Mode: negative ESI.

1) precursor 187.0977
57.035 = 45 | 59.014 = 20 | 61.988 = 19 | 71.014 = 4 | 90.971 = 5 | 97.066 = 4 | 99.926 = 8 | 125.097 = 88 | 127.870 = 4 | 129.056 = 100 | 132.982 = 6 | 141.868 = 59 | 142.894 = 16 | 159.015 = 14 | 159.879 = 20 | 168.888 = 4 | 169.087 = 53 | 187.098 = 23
The ion is C9H15O4-. Confidence 1.00. Energy setting: 27.5.
Peak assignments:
- m/z 187.098 precursor
- m/z 169.087 C9H13O3- (H2O lost)
- m/z 129.056 C6H9O3- (C3H6O lost)
- m/z 125.097 C8H13O- (CH2O3 lost)
- m/z 59.014 C2H3O2-
- m/z 57.035 C3H5O-

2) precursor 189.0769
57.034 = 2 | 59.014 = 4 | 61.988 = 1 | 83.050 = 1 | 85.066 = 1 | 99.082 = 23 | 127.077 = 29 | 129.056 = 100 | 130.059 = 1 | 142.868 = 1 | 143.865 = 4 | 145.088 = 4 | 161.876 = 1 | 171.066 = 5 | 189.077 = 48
The ion is C8H13O5-. Confidence 1.00. Energy setting: 27.5.
Peak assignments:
- m/z 189.077 precursor
- m/z 171.066 C8H11O4- (H2O lost)
- m/z 145.088 C7H13O3- (CO2 lost)
- m/z 129.056 C6H9O3- (C2H4O2 lost)
- m/z 127.077 C7H11O2- (CH2O3 lost)
- m/z 99.082 C6H11O- (C2H2O4 lost)
- m/z 59.014 C2H3O2-

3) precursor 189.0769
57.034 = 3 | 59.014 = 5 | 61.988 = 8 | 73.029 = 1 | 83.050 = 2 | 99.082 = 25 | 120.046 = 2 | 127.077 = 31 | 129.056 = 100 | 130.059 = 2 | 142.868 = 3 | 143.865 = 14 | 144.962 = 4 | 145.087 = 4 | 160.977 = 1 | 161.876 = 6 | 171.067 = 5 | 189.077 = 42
The ion is C8H13O5-. Confidence 1.00. Energy setting: 27.5.
Peak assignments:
- m/z 189.077 precursor
- m/z 171.067 C8H11O4- (H2O lost)
- m/z 129.056 C6H9O3- (C2H4O2 lost)
- m/z 127.077 C7H11O2- (CH2O3 lost)
- m/z 99.082 C6H11O- (C2H2O4 lost)
- m/z 59.014 C2H3O2-

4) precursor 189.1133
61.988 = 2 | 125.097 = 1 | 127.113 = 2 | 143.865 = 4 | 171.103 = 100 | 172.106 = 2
C9H17O4-; most likely C9H18O4 as [M-H]-. No structure assigned. Confidence 0.75. Energy setting: 27.5.
Peak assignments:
- m/z 171.103 C9H15O3- (H2O lost)

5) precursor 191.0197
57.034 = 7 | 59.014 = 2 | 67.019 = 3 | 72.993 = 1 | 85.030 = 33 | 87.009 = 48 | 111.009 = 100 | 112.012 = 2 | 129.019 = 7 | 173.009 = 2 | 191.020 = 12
Putatively Citric acid (C6H8O7, [M-H]-): O=C(O)CC(O)(CC(=O)O)C(=O)O. (Organic acids and derivatives / Carboxylic acids and derivatives). Energy setting: 27.5.
Peak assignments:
- m/z 191.020 precursor
- m/z 173.009 C6H5O6- (H2O lost)
- m/z 129.019 C5H5O4- (CH2O3 lost)
- m/z 111.009 C5H3O3- (CH4O4 lost)
- m/z 87.009 C3H3O3-
- m/z 85.030 C4H5O2-
- m/z 57.034 C3H5O-

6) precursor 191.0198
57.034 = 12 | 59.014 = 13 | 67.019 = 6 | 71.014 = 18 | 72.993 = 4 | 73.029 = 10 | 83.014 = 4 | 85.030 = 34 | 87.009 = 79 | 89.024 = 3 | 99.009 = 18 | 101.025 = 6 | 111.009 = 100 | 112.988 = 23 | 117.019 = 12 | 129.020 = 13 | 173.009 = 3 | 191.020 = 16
[M-H]- of C6H8O7. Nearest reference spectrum Citric acid, O=C(O)CC(O)(CC(=O)O)C(=O)O; the fit is partial, so an isomer is as likely. Belongs to Organic acids and derivatives / Carboxylic acids and derivatives. Energy setting: 27.5.
Peak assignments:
- m/z 191.020 precursor
- m/z 129.020 C5H5O4- (CH2O3 lost)
- m/z 111.009 C5H3O3- (CH4O4 lost)
- m/z 87.009 C3H3O3-
- m/z 85.030 C4H5O2-
- m/z 67.019 C4H3O-
- m/z 59.014 C2H3O2-
- m/z 57.034 C3H5O-

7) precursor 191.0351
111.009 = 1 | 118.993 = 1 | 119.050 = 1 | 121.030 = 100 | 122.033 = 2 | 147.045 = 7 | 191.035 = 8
C10H7O4-; most likely C10H8O4 as [M-H]-. No structure assigned. Confidence 0.96. Energy setting: 27.5.
Peak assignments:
- m/z 191.035 precursor
- m/z 147.045 C9H7O2- (CO2 lost)
- m/z 121.030 C7H5O2- (C3H2O2 lost)

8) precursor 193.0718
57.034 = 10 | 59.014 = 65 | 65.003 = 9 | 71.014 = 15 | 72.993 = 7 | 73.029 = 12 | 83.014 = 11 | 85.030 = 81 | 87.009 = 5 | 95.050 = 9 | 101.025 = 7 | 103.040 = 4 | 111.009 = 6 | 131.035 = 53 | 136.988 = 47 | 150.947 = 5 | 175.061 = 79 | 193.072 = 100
C7H13O6-; most likely C7H14O6 as [M-H]-. No structure assigned. Confidence 0.96. Energy setting: 27.5.
Structure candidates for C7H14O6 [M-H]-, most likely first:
- Quebrachitol, COC1C(O)C(O)C(O)C(O)C1O 0.14
- Methyl beta-galactoside, COC1OC(CO)C(O)C(O)C1O 0.08
- 2,5,6,7-tetrahydroxyheptanoic acid, O=C(O)C(O)CCC(O)C(O)CO 0.07
- 2,4,5,6-tetrahydroxyheptanoic acid, CC(O)C(O)C(O)CC(O)C(=O)O 0.05
- Mytilitol, CC1(O)C(O)C(O)C(O)C(O)C1O 0.04
- other 0.62
Peak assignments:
- m/z 193.072 precursor
- m/z 175.061 C7H11O5- (H2O lost)
- m/z 131.035 C5H7O4- (C2H6O2 lost)
- m/z 111.009 C5H3O3- (C2H10O3 lost)
- m/z 103.040 C4H7O3- (C3H6O3 lost)
- m/z 101.025 C4H5O3- (C3H8O3 lost)
- m/z 95.050 C6H7O- (CH6O5 lost)
- m/z 87.009 C3H3O3-
- m/z 85.030 C4H5O2-
- m/z 83.014 C4H3O2-
- m/z 73.029 C3H5O2-
- m/z 72.993 C2HO3-
- m/z 71.014 C3H3O2-
- m/z 65.003 C4HO-
- m/z 59.014 C2H3O2-
- m/z 57.034 C3H5O-

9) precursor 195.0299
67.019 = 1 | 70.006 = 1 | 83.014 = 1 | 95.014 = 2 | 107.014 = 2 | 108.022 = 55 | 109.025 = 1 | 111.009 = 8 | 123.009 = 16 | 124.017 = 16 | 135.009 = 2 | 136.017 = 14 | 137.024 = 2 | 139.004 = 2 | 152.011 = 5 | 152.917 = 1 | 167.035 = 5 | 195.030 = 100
C9H7O5-; most likely C9H8O5 as [M-H]-. No structure assigned. Likely class: Benzene and substituted derivatives. Confidence 0.99. Energy setting: 27.5.
Structure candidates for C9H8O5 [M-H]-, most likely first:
- methyl 2-(3,4-dihydroxyphenyl)-2-oxoacetate, COC(=O)C(=O)c1ccc(O)c(O)c1 (in silico) 0.15
- other 0.85
Peak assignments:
- m/z 195.030 precursor
- m/z 167.035 C8H7O4- (CO lost)
- m/z 136.017 C7H4O3-•
- m/z 124.017 C6H4O3-•
- m/z 111.009 C5H3O3- (C4H4O2 lost)
- m/z 108.022 C6H4O2-•

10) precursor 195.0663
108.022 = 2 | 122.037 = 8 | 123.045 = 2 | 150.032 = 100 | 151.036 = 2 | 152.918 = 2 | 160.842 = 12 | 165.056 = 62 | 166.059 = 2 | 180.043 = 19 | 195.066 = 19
The ion is C10H11O4-. Confidence 1.00. Energy setting: 27.5.
Peak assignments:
- m/z 195.066 precursor
- m/z 180.043 C9H8O4-•
- m/z 165.056 C9H9O3- (CH2O lost)
- m/z 150.032 C8H6O3-•

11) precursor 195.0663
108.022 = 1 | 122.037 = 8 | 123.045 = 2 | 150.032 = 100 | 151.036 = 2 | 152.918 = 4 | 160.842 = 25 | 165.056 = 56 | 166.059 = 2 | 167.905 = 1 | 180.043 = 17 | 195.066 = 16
The ion is C10H11O4-. Confidence 1.00. Energy setting: 27.5.
Peak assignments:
- m/z 195.066 precursor
- m/z 180.043 C9H8O4-•
- m/z 165.056 C9H9O3- (CH2O lost)
- m/z 150.032 C8H6O3-•

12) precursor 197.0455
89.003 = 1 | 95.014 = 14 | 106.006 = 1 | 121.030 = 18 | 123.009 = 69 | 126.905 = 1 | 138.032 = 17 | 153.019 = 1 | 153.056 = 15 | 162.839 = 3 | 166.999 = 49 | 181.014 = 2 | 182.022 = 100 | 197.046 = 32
Level 2: Syringic acid | C9H10O5 | [M-H]- | COc1cc(C(=O)O)cc(OC)c1O No standard was run, so an isomer is possible. Belongs to Benzenoids / Benzene and substituted derivatives. Energy setting: 27.5.
Peak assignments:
- m/z 197.046 precursor
- m/z 182.022 C8H6O5-•
- m/z 181.014 C8H5O5- (CH4 lost)
- m/z 153.056 C8H9O3- (CO2 lost)
- m/z 138.032 C7H6O3-•
- m/z 121.030 C7H5O2- (C2H4O3 lost)
- m/z 95.014 C5H3O2-

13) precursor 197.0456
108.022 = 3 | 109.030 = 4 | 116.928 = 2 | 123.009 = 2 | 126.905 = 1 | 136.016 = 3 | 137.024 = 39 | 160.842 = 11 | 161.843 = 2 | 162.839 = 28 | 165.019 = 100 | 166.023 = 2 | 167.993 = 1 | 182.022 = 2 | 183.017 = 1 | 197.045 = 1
The ion is C9H9O5-. Confidence 1.00. Energy setting: 27.5.
Peak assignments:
- m/z 197.045 precursor
- m/z 165.019 C8H5O4- (CH4O lost)
- m/z 137.024 C7H5O3- (C2H4O2 lost)
- m/z 109.030 C6H5O2- (C3H4O3 lost)

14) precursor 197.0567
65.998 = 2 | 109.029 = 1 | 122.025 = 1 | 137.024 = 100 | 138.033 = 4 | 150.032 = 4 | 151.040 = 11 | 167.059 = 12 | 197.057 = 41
C8H9N2O4-; most likely C8H10N2O4 as [M-H]-. No structure assigned. Likely class: Phenols. Confidence 0.98. Energy setting: 27.5.
Structure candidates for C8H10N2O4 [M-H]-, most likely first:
- 4-(2-aminoethyl)-5-nitrobenzene-1,2-diol, NCCc1cc(O)c(O)cc1[N+](=O)[O-] 0.07
- 5-(2-aminoethyl)-3-nitrobenzene-1,2-diol, NCCc1cc(O)c(O)c([N+](=O)[O-])c1 0.04
- other 0.89
Peak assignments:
- m/z 197.057 precursor
- m/z 137.024 C7H5O3- (CH4N2O lost)

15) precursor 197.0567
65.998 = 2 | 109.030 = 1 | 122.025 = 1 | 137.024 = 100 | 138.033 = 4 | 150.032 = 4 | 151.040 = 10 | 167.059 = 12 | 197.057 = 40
C8H9N2O4-; most likely C8H10N2O4 as [M-H]-. No structure assigned. Likely class: Phenols. Confidence 0.98. Energy setting: 27.5.
Structure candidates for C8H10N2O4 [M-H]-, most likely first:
- 4-(2-aminoethyl)-5-nitrobenzene-1,2-diol, NCCc1cc(O)c(O)cc1[N+](=O)[O-] 0.07
- 5-(2-aminoethyl)-3-nitrobenzene-1,2-diol, NCCc1cc(O)c(O)c([N+](=O)[O-])c1 0.04
- other 0.89
Peak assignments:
- m/z 197.057 precursor
- m/z 137.024 C7H5O3- (CH4N2O lost)

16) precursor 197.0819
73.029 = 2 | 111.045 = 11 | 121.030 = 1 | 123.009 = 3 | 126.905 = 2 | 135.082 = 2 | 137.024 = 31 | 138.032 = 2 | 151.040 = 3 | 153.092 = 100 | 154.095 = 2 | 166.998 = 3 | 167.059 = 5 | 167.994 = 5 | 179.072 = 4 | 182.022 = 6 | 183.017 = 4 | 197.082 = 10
C10H13O4-; most likely C10H14O4 as [M-H]-. No structure assigned. Confidence 0.95. Energy setting: 27.5.
Peak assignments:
- m/z 197.082 precursor
- m/z 153.092 C9H13O2- (CO2 lost)
- m/z 137.024 C7H5O3- (C3H8O lost)
- m/z 111.045 C6H7O2- (C4H6O2 lost)

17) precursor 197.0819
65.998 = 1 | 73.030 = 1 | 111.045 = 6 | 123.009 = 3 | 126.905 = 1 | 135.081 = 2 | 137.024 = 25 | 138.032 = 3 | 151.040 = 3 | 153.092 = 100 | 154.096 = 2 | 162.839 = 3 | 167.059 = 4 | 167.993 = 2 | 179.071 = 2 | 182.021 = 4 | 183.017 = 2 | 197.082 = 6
C10H13O4-; most likely C10H14O4 as [M-H]-. No structure assigned. Confidence 0.94. Energy setting: 27.5.
Peak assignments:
- m/z 197.082 precursor
- m/z 153.092 C9H13O2- (CO2 lost)
- m/z 137.024 C7H5O3- (C3H8O lost)
- m/z 111.045 C6H7O2- (C4H6O2 lost)

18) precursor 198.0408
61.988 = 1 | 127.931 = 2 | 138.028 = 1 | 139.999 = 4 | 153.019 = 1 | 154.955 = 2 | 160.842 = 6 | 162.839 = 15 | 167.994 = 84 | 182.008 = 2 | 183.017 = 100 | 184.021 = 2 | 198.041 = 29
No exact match. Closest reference: 2-Hydroxy-3,4-Dimethoxybenzoic Acid, COc1ccc(C(=O)O)c(O)c1OC ([M-H]- 197.0455), shifted by +0.9952 (+N -CH). That gives C8H9NO5 ([M-H]-). The formula is firmer than the structure. Energy setting: 27.5.
Peak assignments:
- m/z 198.041 precursor
- m/z 183.017 C7H5NO5-•
- m/z 153.019 C7H5O4- (CH3NO lost)

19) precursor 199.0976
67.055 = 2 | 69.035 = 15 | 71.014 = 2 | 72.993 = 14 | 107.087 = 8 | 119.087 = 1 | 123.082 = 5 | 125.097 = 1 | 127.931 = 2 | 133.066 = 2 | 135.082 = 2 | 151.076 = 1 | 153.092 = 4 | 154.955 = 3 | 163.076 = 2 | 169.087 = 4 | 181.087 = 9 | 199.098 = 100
The ion is C10H15O4-. Confidence 1.00. Energy setting: 27.5.
Peak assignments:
- m/z 199.098 precursor
- m/z 181.087 C10H13O3- (H2O lost)
- m/z 169.087 C9H13O3- (CH2O lost)
- m/z 163.076 C10H11O2- (2 H2O lost)
- m/z 153.092 C9H13O2- (CH2O2 lost)
- m/z 151.076 C9H11O2- (CH4O2 lost)
- m/z 135.082 C9H11O- (CH2O2 + H2O lost)
- m/z 133.066 C9H9O- (CH6O3 lost)
- m/z 125.097 C8H13O- (C2H2O3 lost)
- m/z 123.082 C8H11O- (C2H4O3 lost)
- m/z 119.087 C9H11- (CH4O4 lost)
- m/z 107.087 C8H11- (C2H4O4 lost)
- m/z 72.993 C2HO3-
- m/z 71.014 C3H3O2-
- m/z 69.035 C4H5O-
- m/z 67.055 C5H7-

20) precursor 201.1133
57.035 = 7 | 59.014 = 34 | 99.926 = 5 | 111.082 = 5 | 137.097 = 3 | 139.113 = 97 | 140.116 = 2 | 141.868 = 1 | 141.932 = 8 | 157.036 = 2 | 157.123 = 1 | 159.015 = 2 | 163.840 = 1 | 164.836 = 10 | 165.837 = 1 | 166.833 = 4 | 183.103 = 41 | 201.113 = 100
Formula C10H18O4, ion [M-H]-. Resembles Sebacic acid (O=C(O)CCCCCCCCC(=O)O) but not peak for peak; possibly an isomer. Lipid shorthand: FA 10:1;O2. Compound class: Fatty Acyls. Energy setting: 27.5.
Peak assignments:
- m/z 201.113 precursor
- m/z 183.103 C10H15O3- (H2O lost)
- m/z 157.123 C9H17O2- (CO2 lost)
- m/z 139.113 C9H15O- (CH2O3 lost)
- m/z 137.097 C9H13O- (CH2O2 + H2O lost)
- m/z 111.082 C7H11O- (C3H6O3 lost)
- m/z 57.035 C3H5O-

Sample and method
Source given for the study: Sagittaria trifolia
Mass spectrometer: Q Exactive
Data set: Reference metabolome of Sagittaria trifolia, several tissues, redundant spectra removed
